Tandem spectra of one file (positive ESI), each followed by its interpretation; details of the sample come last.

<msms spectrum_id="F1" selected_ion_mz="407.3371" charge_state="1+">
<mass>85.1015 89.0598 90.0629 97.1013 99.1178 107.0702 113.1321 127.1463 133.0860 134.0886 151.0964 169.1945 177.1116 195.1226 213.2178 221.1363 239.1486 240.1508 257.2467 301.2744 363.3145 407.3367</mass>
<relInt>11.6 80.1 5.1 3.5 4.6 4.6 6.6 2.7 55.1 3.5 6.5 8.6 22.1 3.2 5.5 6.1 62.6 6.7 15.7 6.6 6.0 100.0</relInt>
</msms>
C22H46O6, [M+H]+: Laureth-5 or an isomer (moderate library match). CCCCCCCCCCCCOCCOCCOCCOCCOCCO The spectrum does not place double bonds or branches. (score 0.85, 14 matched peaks). RT = 389 s.
Assigned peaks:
- 85.1015: C6H13+
- 97.1013: C7H13+
- 113.1321: C8H17+
- 151.0964: C6H15O4+
- 169.1945: C12H25+
- 195.1226: C8H19O5+
- 239.1486: C10H23O6+
- 407.3367: C22H47O6+ (precursor)

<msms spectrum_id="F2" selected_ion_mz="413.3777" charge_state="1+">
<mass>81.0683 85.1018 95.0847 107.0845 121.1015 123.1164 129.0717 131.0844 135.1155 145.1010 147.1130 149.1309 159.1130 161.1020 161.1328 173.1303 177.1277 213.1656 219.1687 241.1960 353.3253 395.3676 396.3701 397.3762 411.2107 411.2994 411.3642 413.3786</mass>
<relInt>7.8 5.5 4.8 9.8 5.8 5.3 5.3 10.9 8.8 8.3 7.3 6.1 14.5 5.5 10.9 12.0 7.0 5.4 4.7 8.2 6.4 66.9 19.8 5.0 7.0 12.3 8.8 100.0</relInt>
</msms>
Composition C29H49O+; not identified further. Class: Steroids and steroid derivatives. RT = 400 s.
Possible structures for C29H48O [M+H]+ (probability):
- CC(C)C(C)C=CCC(C)C1CCC2C3CC=C4CC(O)CCC4(C)C3CCC12C 7%
- CCC(C)(C=CC(C)C1CCC2C3CC=C4CC(O)CCC4(C)C3CCC12C)CC 5%
- C=C(C(C)C)C(C)CC(C)C1CCC2C3CC=C4CC(O)CCC4(C)C3CCC12C 3%
- other 85%
Assigned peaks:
- 85.1018: C6H13+
- 95.0847: C7H11+
- 107.0845: C8H11+
- 121.1015: C9H13+
- 123.1164: C9H15+
- 131.0844: C10H11+
- 145.1010: C11H13+
- 161.1328: C12H17+
- 177.1277: C12H17O+
- 395.3676: C29H47+ loss of H2O
- 413.3786: C29H49O+ (precursor)

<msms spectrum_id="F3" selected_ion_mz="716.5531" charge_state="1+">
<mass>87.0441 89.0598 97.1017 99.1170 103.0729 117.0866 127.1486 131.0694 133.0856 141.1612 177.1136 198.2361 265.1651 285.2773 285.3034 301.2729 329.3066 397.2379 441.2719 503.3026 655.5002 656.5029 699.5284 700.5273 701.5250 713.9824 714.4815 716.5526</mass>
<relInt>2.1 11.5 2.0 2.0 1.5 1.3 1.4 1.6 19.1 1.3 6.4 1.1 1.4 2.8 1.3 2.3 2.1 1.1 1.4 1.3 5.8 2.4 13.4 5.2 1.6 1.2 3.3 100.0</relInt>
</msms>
Composition C36H78NO12+; not identified further. Class: Organooxygen compounds. RT = 420 s.
Assigned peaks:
- 87.0441: C4H7O2+
- 89.0598: C4H9O2+
- 97.1017: C7H13+
- 99.1170: C7H15+
- 127.1486: C9H19+
- 131.0694: C6H11O3+
- 133.0856: C6H13O3+
- 177.1136: C11H15NO+•
- 265.1651: C12H25O6+
- 285.2773: C18H37O2+
- 301.2729: C18H37O3+
- 329.3066: C23H39N+•
- 655.5002: C34H71O11+ loss of C2H7NO
- 716.5526: C36H78NO12+ (precursor)

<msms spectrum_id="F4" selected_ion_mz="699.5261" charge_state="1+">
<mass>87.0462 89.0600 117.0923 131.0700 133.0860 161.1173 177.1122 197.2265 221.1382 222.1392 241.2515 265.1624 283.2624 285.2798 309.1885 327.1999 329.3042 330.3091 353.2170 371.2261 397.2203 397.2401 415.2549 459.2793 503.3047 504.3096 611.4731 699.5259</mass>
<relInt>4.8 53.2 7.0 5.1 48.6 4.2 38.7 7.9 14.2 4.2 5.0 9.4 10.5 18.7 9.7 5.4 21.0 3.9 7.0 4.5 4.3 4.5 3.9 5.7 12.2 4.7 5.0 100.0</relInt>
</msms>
C36H75O12+; most likely C36H74O12 as [M+H]+. No structure assigned. Class: Organooxygen compounds. RT = 420 s.
Possible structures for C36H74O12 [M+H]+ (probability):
- CCCCCCCCCCCCCCOCCOCCOCCOCCOCCOCCOCCOCCOCCOCCOCCO 47%
- other 53%
Assigned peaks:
- 89.0600: C4H9O2+
- 131.0700: C6H11O3+
- 133.0860: C6H13O3+
- 161.1173: C8H17O3+
- 177.1122: C8H17O4+
- 197.2265: C14H29+
- 221.1382: C10H21O5+
- 241.2515: C16H33O+
- 283.2624: C18H35O2+
- 327.1999: C14H31O8+
- 329.3042: C20H41O3+
- 353.2170: C16H33O8+
- 371.2261: C16H35O9+
- 415.2549: C18H39O10+
- 459.2793: C20H43O11+
- 503.3047: C22H47O12+
- 611.4731: C32H67O10+ loss of C4H8O2
- 699.5259: C36H75O12+ (precursor)

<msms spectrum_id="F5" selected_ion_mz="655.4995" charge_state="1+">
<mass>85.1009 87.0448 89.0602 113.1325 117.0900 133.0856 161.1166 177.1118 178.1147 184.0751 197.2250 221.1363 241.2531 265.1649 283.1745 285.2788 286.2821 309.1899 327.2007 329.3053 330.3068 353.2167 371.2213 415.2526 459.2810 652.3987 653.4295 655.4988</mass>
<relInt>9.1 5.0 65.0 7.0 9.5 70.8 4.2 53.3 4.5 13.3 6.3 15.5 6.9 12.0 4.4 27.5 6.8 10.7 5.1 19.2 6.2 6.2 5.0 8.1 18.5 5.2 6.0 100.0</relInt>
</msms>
C34H71O11+; most likely C34H70O11 as [M+H]+. No structure assigned. Class: Organooxygen compounds. RT = 421 s.
Possible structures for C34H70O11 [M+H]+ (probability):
- CCCCCCCCCCCCCCOCCOCCOCCOCCOCCOCCOCCOCCOCCOCCO 47%
- other 53%
Assigned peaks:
- 85.1009: C6H13+
- 87.0448: C4H7O2+
- 89.0602: C4H9O2+
- 113.1325: C8H17+
- 117.0900: C6H13O2+
- 133.0856: C6H13O3+
- 161.1166: C8H17O3+
- 177.1118: C8H17O4+
- 241.2531: C16H33O+
- 265.1649: C12H25O6+
- 283.1745: C12H27O7+
- 285.2788: C18H37O2+
- 309.1899: C14H29O7+
- 327.2007: C14H31O8+
- 329.3053: C20H41O3+
- 353.2167: C16H33O8+
- 415.2526: C18H39O10+
- 459.2810: C20H43O11+
- 655.4988: C34H71O11+ (precursor)
